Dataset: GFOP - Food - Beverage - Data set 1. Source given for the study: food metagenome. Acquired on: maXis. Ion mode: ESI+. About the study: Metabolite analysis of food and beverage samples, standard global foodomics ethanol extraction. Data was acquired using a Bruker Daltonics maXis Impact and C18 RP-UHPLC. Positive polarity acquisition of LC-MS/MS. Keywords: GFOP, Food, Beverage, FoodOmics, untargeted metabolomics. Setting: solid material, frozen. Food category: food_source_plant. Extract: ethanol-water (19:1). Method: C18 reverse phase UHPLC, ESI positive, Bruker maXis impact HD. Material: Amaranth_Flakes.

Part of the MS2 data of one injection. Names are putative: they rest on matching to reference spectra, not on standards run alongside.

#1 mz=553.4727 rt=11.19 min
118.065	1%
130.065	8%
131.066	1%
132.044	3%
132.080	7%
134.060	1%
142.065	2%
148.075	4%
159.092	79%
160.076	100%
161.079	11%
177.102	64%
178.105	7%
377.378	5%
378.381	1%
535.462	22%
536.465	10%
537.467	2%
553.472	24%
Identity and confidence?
C36H60N2O2, seen as [M+H]+: FA 26:1 amide of serotonin.
Peak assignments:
- 118.065 C8H8N+
- 130.065 C9H8N+
- 132.044 C8H6NO+
- 132.080 C9H10N+
- 134.060 C8H8NO+
- 142.065 C10H8N+
- 148.075 C9H10NO+
- 159.092 C10H11N2+
- 160.076 C10H10NO+
- 177.102 C10H13N2O+
- 377.378 C26H49O+
- 535.462 C36H59N2O+ (loss of H2O)
- 553.472 C36H61N2O2+ precursor

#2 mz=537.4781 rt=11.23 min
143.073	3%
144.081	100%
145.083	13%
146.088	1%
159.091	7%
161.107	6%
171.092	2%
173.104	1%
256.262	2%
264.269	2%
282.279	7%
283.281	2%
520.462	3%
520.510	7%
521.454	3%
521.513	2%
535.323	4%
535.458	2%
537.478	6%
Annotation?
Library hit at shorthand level: FA 26:1 amide of tryptamine | C36H60N2O | [M+H]+.
Peak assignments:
- 144.081 C10H10N+
- 159.091 C10H11N2+
- 161.107 C10H13N2+
- 171.092 C11H11N2+
- 264.269 C18H34N+
- 282.279 C18H36NO+
- 537.478 C36H61N2O+ precursor

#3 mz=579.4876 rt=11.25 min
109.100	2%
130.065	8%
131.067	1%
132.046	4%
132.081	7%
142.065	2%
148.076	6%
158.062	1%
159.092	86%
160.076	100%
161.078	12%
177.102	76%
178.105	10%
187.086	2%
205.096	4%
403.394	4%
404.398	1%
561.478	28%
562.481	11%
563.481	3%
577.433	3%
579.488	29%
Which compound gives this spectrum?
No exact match. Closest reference: FA 26:1 amide of serotonin ([M+H]+ 553.4728), shifted by +26.0157 (+C2H2). Ion C38H63N2O2+, neutral C38H62N2O2. Reads as C2H2 more (two carbons and a double bond).
Peak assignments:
- 109.100 C8H13+
- 130.065 C9H8N+
- 132.081 C9H10N+
- 142.065 C10H8N+
- 148.076 C9H10NO+
- 159.092 C10H11N2+
- 160.076 C10H10NO+
- 177.102 C10H13N2O+
- 403.394 C28H51O+
- 561.478 C38H61N2O+ (loss of H2O)
- 579.488 C38H63N2O2+ precursor

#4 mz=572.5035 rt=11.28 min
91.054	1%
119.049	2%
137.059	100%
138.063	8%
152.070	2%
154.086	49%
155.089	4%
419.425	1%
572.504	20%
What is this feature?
C37H65NO3, seen as [M+H]+: FA 29:1 amide of dopamine.
Peak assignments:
- 91.054 C7H7+
- 119.049 C8H7O+
- 137.059 C8H9O2+
- 152.070 C8H10NO2+
- 154.086 C8H12NO2+
- 419.425 C29H55O+
- 572.504 C37H66NO3+ precursor

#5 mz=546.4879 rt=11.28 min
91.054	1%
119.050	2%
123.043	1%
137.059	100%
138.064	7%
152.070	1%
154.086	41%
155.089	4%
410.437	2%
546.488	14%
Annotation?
C35H63NO3, [M+H]+, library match (level 2). SMILES CCCCCCCCCCCCCCCCCCCCCCCCCCC(=O)NCCc1ccc(O)c(O)c1 The spectrum does not place double bonds or branches.
Peak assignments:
- 91.054 C7H7+
- 137.059 C8H9O2+
- 152.070 C8H10NO2+
- 154.086 C8H12NO2+
- 410.437 C27H56NO+
- 546.488 C35H64NO3+ precursor
